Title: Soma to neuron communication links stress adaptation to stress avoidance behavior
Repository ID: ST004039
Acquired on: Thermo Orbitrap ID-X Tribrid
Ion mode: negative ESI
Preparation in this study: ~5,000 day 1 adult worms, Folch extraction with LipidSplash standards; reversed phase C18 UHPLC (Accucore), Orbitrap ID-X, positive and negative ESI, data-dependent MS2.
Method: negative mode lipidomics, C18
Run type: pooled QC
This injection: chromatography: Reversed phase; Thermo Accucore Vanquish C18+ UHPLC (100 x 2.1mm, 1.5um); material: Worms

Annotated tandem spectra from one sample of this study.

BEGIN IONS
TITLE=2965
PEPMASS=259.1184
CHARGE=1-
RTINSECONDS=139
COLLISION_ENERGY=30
59.014 452 C2H3O2-
77.012 160
87.008 999 C3H3O3-
113.060 148 C6H9O2-
143.035 146 C6H7O4-
143.072 218 C7H11O3-
198.185 138
215.093 133
259.119 798 C12H19O6- precursor
END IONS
The ion is C12H19O6-. Confidence 0.99.

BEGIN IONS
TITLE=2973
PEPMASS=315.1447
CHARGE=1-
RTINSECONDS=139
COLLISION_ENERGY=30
59.014 999 C2H3O2-
87.008 334 C3H3O3-
99.045 155 C5H7O2-
315.143 243 C15H23O7- precursor
END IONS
The ion is C15H23O7-. Confidence 0.97.

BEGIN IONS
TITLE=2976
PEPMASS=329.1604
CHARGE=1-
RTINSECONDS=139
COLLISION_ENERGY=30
59.014 999 C2H3O2-
87.009 292 C3H3O3-
143.072 128 C7H11O3-
329.160 396 C16H25O7- precursor
END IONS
The ion is C16H25O7-. Another ion of the same compound would help confirm this. Confidence 0.94.

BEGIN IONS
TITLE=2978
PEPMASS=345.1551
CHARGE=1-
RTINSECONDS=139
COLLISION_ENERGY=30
59.014 999 C2H3O2-
86.976 182
87.009 257 C3H3O3-
101.858 209
111.027 172
113.061 226 C6H9O2-
195.247 191
345.154 444 C16H25O8- precursor
END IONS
The ion is C16H25O8-. Confidence 0.97.

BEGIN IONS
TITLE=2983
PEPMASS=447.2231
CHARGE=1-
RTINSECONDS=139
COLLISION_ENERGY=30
59.014 999 C2H3O2-
61.988 404
87.009 410 C3H3O3-
341.398 354
END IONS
The ion is C21H35O10-. Confidence 0.97.
